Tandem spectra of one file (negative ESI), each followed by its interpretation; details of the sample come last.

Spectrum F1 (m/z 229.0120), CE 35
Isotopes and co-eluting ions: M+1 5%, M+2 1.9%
138.980(10) "C2H4O5P- (loss of C3H6O3)"
96.969(87) "H2O4P- (loss of C5H8O4)"
78.959(100) "O3P- (loss of C5H10O5)"
71.013(4)
Ion formula C5H10O8P-; adduct and structure open. Confidence 1.00. Elutes at 366 s.

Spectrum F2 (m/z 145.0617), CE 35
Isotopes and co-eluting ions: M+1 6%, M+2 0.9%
145.061(48) "C5H9N2O3- (precursor)"
128.035(35) "C5H6NO3- (loss of NH3)"
127.051(100) "C5H7N2O2- (loss of H2O)"
109.040(33) "C5H5N2O- (loss of 2 H2O)"
84.045(28) "C4H6NO- (loss of CH3NO2)"
74.024(34) "C2H4NO2- (loss of C3H5NO)"
59.013(41) "C2H3O2- (loss of C3H6N2O)"
58.029(16) "C2H4NO- (loss of C3H5NO2)"
54.020(14)
Likely formula C5H10N2O3 ([M-H]-, ion C5H9N2O3-). Confidence 0.97. Elutes at 379 s.
Structure candidates for C5H10N2O3 [M-H]-, most likely first: Glutamine, NC(=O)CCC(N)C(=O)O: 32%; 4,4-diamino-5-oxopentanoic acid, NC(N)(C=O)CCC(=O)O: 3%; not listed: 65%

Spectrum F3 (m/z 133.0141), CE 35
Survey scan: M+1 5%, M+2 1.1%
133.014(20) "C4H5O5- (precursor)"
115.003(95) "C4H3O4- (loss of H2O)"
96.969(30)
89.024(8) "C3H5O3- (loss of CO2)"
78.959(37)
72.993(29) "C2HO3- (loss of C2H4O2)"
71.014(100) "C3H3O2- (loss of CH2O3)"
59.013(4) "C2H3O2- (loss of C2H2O3)"
Ion formula C4H5O5-; adduct and structure open. Confidence 1.00. Elutes at 381 s.

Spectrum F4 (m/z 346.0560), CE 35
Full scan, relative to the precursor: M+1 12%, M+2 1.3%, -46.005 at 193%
346.055(20) "C10H13N5O7P- (precursor)"
135.031(4)
134.047(14) "C5H4N5-"
96.969(34) "H2O4P-"
78.959(100) "O3P-"
[M-H]- of adenosine 5'-monophosphate (C10H14N5O7P); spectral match. Nc1ncnc2c1ncn2C1OC(COP(=O)(O)O)C(O)C1O The spectrum does not separate it from 2'-Deoxyguanosine 5'-monophosphate (Nc1nc(=O)c2ncn(C3CC(O)C(COP(=O)(O)O)O3)c2[nH]1). Elutes at 377 s.

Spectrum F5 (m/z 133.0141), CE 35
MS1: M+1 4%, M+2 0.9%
133.014(21) "C4H5O5- (precursor)"
115.003(98) "C4H3O4- (loss of H2O)"
89.024(8) "C3H5O3- (loss of CO2)"
72.993(27) "C2HO3- (loss of C2H4O2)"
71.014(100) "C3H3O2- (loss of CH2O3)"
Ion formula C4H5O5-; adduct and structure open. Confidence 1.00. Elutes at 365 s.

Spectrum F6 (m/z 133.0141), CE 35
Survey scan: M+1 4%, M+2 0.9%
133.014(20) "C4H5O5- (precursor)"
115.003(93) "C4H3O4- (loss of H2O)"
96.969(5)
89.024(8) "C3H5O3- (loss of CO2)"
78.959(7)
72.993(26) "C2HO3- (loss of C2H4O2)"
71.014(100) "C3H3O2- (loss of CH2O3)"
59.014(4)
Ion formula C4H5O5-; adduct and structure open. Confidence 1.00. Elutes at 375 s.

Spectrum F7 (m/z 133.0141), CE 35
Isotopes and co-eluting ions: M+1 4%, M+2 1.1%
133.014(19) "C4H5O5- (precursor)"
115.003(97) "C4H3O4- (loss of H2O)"
89.024(8) "C3H5O3- (loss of CO2)"
72.993(26) "C2HO3- (loss of C2H4O2)"
71.014(100) "C3H3O2- (loss of CH2O3)"
59.014(3)
Ion formula C4H5O5-; adduct and structure open. Class: Hydroxy acids and derivatives. Confidence 1.00. Elutes at 370 s.

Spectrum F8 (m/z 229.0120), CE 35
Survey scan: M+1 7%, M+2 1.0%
211.001(4) "C5H8O7P- (loss of H2O)"
138.980(8) "C2H4O5P- (loss of C3H6O3)"
96.969(49) "H2O4P- (loss of C5H8O4)"
78.959(100) "O3P- (loss of C5H10O5)"
Ion formula C5H10O8P-; adduct and structure open. Confidence 1.00. Elutes at 383 s.

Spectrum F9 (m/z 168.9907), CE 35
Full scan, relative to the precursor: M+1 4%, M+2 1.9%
96.969(75) "H2O4P- (loss of C3H4O2)"
78.959(100) "O3P- (loss of C3H6O3)"
Ion formula C3H6O6P-; adduct and structure open. Confidence 1.00. Elutes at 376 s.

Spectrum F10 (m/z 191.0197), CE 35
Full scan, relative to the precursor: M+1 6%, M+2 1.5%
191.019(5) "C6H7O7- (precursor)"
129.019(5) "C5H5O4- (loss of CH2O3)"
111.008(100) "C5H3O3- (loss of CH4O4)"
87.008(57) "C3H3O3- (loss of C3H4O4)"
85.029(35) "C4H5O2- (loss of C2H2O5)"
67.019(9) "C4H3O- (loss of C2H4O6)"
59.013(4) "C2H3O2- acetate or sugar cross-ring ion"
57.034(9) "C3H5O- (loss of C3H2O6)"
C6H8O7, seen as [M-H]-. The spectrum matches Citric acid, O=C(O)CC(O)(CC(=O)O)C(=O)O (MSI level 2). Elutes at 386 s.

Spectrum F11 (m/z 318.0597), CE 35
229.010(4) "C5H10O8P- (loss of C3H7NO2)"
224.854(4)
211.002(4)
171.006(54) "C3H8O6P- (loss of C5H9NO4)"
158.925(9)
150.003(3)
149.977(4)
134.047(28)
122.034(3)
96.969(28) "H2O4P-"
78.959(100) "O3P-"
Likely formula C8H18NO10P ([M-H]-, ion C8H17NO10P-). Confidence 0.94. Elutes at 373 s.

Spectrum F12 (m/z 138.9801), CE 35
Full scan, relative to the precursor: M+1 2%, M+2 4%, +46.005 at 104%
108.021(15)
104.949(3)
79.957(4)
78.959(100) "O3P- (loss of C2H4O2)"
55.049(3)
Ion formula C2H4O5P-; adduct and structure open. Confidence 0.99. Elutes at 380 s.

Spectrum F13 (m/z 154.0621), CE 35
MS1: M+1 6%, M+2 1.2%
154.062(47) "C6H8N3O2- (precursor)"
137.035(32) "C6H5N2O2- (loss of NH3)"
107.881(8)
96.969(13)
93.045(100) "C5H5N2- (loss of CH3NO2)"
81.045(17) "C4H5N2- (loss of C2H3NO2)"
80.037(17) "C4H4N2-•"
78.958(29)
72.009(10) "C2H2NO2- (loss of C4H6N2)"
67.030(17) "C3H3N2- (loss of C3H5NO2)"
62.996(10)
59.014(43)
[M-H]- of C6H9N3O2. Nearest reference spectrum histidine, NC(Cc1cnc[nH]1)C(=O)O; the fit is partial, so an isomer is as likely. Elutes at 385 s.

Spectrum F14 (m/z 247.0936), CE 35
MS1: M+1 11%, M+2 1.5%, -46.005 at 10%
247.094(14) "C9H15N2O6- (precursor)"
220.246(12)
185.057(29) "C7H9N2O4- (loss of C2H6O2)"
176.009(12)
175.076(16)
171.006(16)
146.045(27) "C5H8NO4- (loss of C4H7NO2)"
141.066(34) "C6H9N2O2- (loss of C3H6O4)"
128.035(100) "C5H6NO3- (loss of C4H9NO3)"
125.094(13)
118.051(65) "C4H8NO3- (loss of C5H7NO3)"
102.056(52) "C4H8NO2- (loss of C5H7NO4)"
100.040(16) "C4H6NO2- (loss of C5H9NO4)"
96.969(21)
84.045(31) "C4H6NO- (loss of C5H9NO5)"
78.959(96)
74.024(13) "C2H4NO2- (loss of C7H11NO4)"
71.039(13)
55.920(13)
53.912(13)
Ion formula C9H15N2O6-; adduct and structure open. Confidence 1.00. Elutes at 371 s.

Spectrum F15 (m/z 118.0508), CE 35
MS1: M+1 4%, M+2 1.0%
118.050(8) "C4H8NO3- (precursor)"
74.024(100) "C2H4NO2- (loss of C2H4O)"
73.029(5) "C3H5O2- (loss of CH3NO)"
59.013(33) "C2H3O2- (loss of C2H5NO)"
Ion formula C4H8NO3-; adduct and structure open. Confidence 1.00. Elutes at 369 s.

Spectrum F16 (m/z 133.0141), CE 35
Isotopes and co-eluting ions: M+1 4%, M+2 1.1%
133.014(20) "C4H5O5- (precursor)"
115.003(95) "C4H3O4- (loss of H2O)"
96.969(21)
89.024(8) "C3H5O3- (loss of CO2)"
78.959(26)
72.993(30) "C2HO3- (loss of C2H4O2)"
71.013(100) "C3H3O2- (loss of CH2O3)"
59.014(5) "C2H3O2- (loss of C2H2O3)"
Ion formula C4H5O5-; adduct and structure open. Confidence 1.00. Elutes at 386 s.

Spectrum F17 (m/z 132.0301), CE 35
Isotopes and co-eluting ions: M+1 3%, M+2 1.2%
132.030(20) "C4H6NO4- (precursor)"
115.003(38) "C4H3O4- (loss of NH3)"
105.913(10)
88.040(100) "C3H6NO2- (loss of CO2)"
79.067(8)
71.013(42) "C3H3O2- (loss of CH3NO2)"
60.063(10)
Best structure, with high confidence: Aspartic acid, NC(CC(=O)O)C(=O)O (C4H7NO4, [M-H]-). Confidence 0.95. Elutes at 371 s.
Structure candidates for C4H7NO4 [M-H]-, most likely first: Aspartic acid, NC(CC(=O)O)C(=O)O: 95%; not listed: 5%

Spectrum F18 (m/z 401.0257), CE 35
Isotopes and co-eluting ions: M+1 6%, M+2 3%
341.109(15)
282.982(5)
229.011(57) "C5H10O8P- (loss of C3H9O6P)"
221.066(7)
211.000(13) "C5H8O7P- (loss of C3H11O7P)"
179.055(11) "C6H11O6-"
161.045(14) "C6H9O5-"
140.003(5)
138.980(14) "C2H4O5P-"
101.024(18) "C4H5O3-"
97.951(5)
97.029(8) "C5H5O2-"
96.969(100) "H2O4P-"
89.024(22) "C3H5O3-"
83.013(6) "C4H3O2-"
78.959(67) "O3P-"
73.029(14) "C3H5O2-"
71.013(21) "C3H3O2-"
59.013(21) "C2H3O2-"
Best ion formula, uncertain: C8H19O14P2-. Confidence 0.55. Elutes at 378 s.

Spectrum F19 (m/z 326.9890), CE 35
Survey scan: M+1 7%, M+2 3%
229.011(53) "C5H10O8P- (loss of H3PO4)"
211.000(16)
154.975(10) "C2H4O6P- (loss of C3H9O6P)"
138.980(17) "C2H4O5P- (loss of C3H9O7P)"
96.969(100) "H2O4P-"
78.959(84) "O3P-"
Ion formula C5H13O12P2-; adduct and structure open. Confidence 0.99. Elutes at 381 s.

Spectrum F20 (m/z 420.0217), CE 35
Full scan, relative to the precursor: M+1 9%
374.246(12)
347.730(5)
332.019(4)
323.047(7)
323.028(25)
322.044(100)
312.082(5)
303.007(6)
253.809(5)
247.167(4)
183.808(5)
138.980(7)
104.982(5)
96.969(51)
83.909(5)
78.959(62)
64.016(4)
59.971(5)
No annotation. Elutes at 382 s.

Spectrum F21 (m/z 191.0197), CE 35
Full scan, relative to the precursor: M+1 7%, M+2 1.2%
191.019(5) "C6H7O7- (precursor)"
173.009(3)
129.019(4) "C5H5O4- (loss of CH2O3)"
111.008(100) "C5H3O3- (loss of CH4O4)"
87.008(48) "C3H3O3- (loss of C3H4O4)"
85.029(34) "C4H5O2- (loss of C2H2O5)"
67.019(7) "C4H3O- (loss of C2H4O6)"
59.013(5) "C2H3O2- acetate or sugar cross-ring ion"
57.034(9) "C3H5O- (loss of C3H2O6)"
Neutral formula C6H8O7 ([M-H]-); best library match Citric acid, SMILES O=C(O)CC(O)(CC(=O)O)C(=O)O. Elutes at 381 s.

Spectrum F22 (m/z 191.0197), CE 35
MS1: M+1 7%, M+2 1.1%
191.019(3) "C6H7O7- (precursor)"
129.019(5) "C5H5O4- (loss of CH2O3)"
117.019(3)
111.008(100) "C5H3O3- (loss of CH4O4)"
87.008(50) "C3H3O3- (loss of C3H4O4)"
85.029(30) "C4H5O2- (loss of C2H2O5)"
73.029(7)
72.993(4)
67.019(9) "C4H3O- (loss of C2H4O6)"
59.013(4) "C2H3O2- acetate or sugar cross-ring ion"
57.034(10) "C3H5O- (loss of C3H2O6)"
[M-H]-, C6H8O7, O=C(O)CC(O)(CC(=O)O)C(=O)O, Citric acid [level 2]. Elutes at 371 s.

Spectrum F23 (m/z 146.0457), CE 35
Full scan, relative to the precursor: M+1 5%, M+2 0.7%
146.045(14) "C5H8NO4- (precursor)"
128.035(36) "C5H6NO3- (loss of H2O)"
102.056(100) "C4H8NO2- (loss of CO2)"
Ion formula C5H8NO4-; adduct and structure open. Confidence 1.00. Elutes at 374 s.

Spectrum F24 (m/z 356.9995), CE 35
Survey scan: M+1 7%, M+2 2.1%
259.022(41) "C6H12O9P- (loss of H3PO4)"
168.990(4)
138.980(8) "C2H4O5P-"
96.969(100) "H2O4P-"
78.959(34) "O3P-"
Ion formula C6H15O13P2-; adduct and structure open. Confidence 0.99. Elutes at 378 s.

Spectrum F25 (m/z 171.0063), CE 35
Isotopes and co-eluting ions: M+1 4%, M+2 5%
96.969(11) "H2O4P- (loss of C3H6O2)"
78.959(100) "O3P- (loss of C3H8O3)"
Ion formula C3H8O6P-; adduct and structure open. Confidence 1.00. Elutes at 383 s.

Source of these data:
Organism or sample type: Vibrio cholerae
Instrument: Thermo Fusion Orbitrap
Material: bacterial cells
Strain: N16961 background
Method: hilic neg
Sample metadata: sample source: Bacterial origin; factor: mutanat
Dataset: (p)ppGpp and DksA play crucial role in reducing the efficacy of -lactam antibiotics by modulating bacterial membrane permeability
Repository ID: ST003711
